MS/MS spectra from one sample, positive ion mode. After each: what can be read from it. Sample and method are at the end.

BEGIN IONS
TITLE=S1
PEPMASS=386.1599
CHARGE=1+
121.0651 100 C8H9O+
249.0757 78 C13H13O5+
201.0547 65 C12H9O3+
175.0391 39 C10H7O3+
386.1600 35 C21H24NO6+ precursor
91.0548 30 C7H7+
145.0284 29 C9H5O2+
119.0495 22 C8H7O+
93.0704 22 C7H9+
177.0547 22 C10H9O3+
END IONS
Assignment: Ion formula C21H24NO6+; adduct and structure open. Energy setting: 27.5.

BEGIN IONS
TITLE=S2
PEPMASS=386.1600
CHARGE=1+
121.0651 100 C8H9O+
249.0758 68 C13H13O5+
201.0547 62 C12H9O3+
175.0392 36 C10H7O3+
386.1602 30 C21H24NO6+ precursor
91.0548 28 C7H7+
145.0285 27 C9H5O2+
93.0705 23 C7H9+
177.0549 22 C10H9O3+
103.0547 22 C8H7+
END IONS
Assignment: Ion formula C21H24NO6+; adduct and structure open. Likely class: Cinnamic acids and derivatives. Energy setting: 27.5.

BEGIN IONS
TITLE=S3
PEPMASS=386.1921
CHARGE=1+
70.0659 100 C4H8N+
231.0976 49 C9H15N2O5+
86.0971 8 C5H12N+
128.1073 4
56.0504 3
END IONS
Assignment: Ion C17H28N3O7+, likely [M+H]+ of C17H27N3O7; structure open. Energy setting: 27.5.
Ranked candidates for C17H27N3O7 [M+H]+: CCC(C)C(NC(C)=O)C(=O)N1CCCC1C(=O)NC(CC(=O)O)C(=O)O (in silico), p=0.06; CC(=O)NC(CC(C)C)C(=O)N1CCCC1C(=O)NC(CC(=O)O)C(=O)O (in silico), p=0.06; none of these, p=0.88

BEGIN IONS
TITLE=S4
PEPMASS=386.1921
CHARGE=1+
70.0659 100 C4H8N+
231.0975 50 C9H15N2O5+
86.0971 9 C5H12N+
END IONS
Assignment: Ion C17H28N3O7+, likely [M+H]+ of C17H27N3O7; structure open. Energy setting: 27.5.
Ranked candidates for C17H27N3O7 [M+H]+: CCC(C)C(NC(C)=O)C(=O)N1CCCC1C(=O)NC(CC(=O)O)C(=O)O (in silico), p=0.06; CC(=O)NC(CC(C)C)C(=O)N1CCCC1C(=O)NC(CC(=O)O)C(=O)O (in silico), p=0.06; none of these, p=0.88

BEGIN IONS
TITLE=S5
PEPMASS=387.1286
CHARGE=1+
105.0340 100 C7H5O+
179.0702 28 C10H11O3+
86.0972 15
161.0963 12 C11H13O+
165.0914 10 C10H13O2+
70.0660 8
72.0817 8
85.0290 7 C4H5O2+
109.1017 6 C8H13+
178.0582 6
END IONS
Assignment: Formula only (level 4): C17H22O10, [M+H]+. Energy setting: 27.5.

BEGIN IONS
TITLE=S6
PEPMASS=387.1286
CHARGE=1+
167.0704 100 C9H11O3+
123.0443 5 C7H7O2+
168.0740 4
193.0860 3
END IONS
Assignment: Ion formula C17H23O10+; adduct and structure open. Energy setting: 27.5.

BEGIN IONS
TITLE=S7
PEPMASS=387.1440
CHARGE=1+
137.0598 100 C8H9O2+
387.1436 23 C21H23O7+ precursor
181.0496 16 C9H9O4+
167.0704 12 C9H11O3+
357.1333 11 C20H21O6+ loss of CH2O
122.0366 9
151.0391 7 C8H7O3+
191.0703 5 C11H11O3+
173.0600 4
143.0492 3
END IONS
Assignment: Ion formula C21H23O7+; adduct and structure open. Energy setting: 27.5.

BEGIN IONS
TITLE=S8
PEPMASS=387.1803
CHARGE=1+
387.1802 100 C22H27O6+ precursor
227.0703 66 C14H11O3+
325.1430 39 C20H21O4+ loss of C2H6O2
199.0753 32 C13H11O2+
287.0914 31 C16H15O5+
286.0836 27 C16H14O5+•
285.0758 27 C16H13O5+
317.1017 24 C17H17O6+ loss of C5H10
324.3618 23
255.0653 22 C15H11O4+
END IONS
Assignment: Ion C22H27O6+, likely [M+H]+ of C22H26O6; structure open. Energy setting: 27.5.
Ranked candidates for C22H26O6 [M+H]+: Schisanhenol B, COc1cc2c(c(O)c1OC)-c1c(cc3c(c1OC)OCO3)CC(C)C(C)C2, p=0.07; Gomisin L2, COc1c(O)cc2c(c1OC)-c1c(cc3c(c1OC)OCO3)CC(C)C(C)C2, p=0.05; none of these, p=0.88

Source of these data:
Study organism: Persicaria chinensis
MS platform: Q Exactive
Title: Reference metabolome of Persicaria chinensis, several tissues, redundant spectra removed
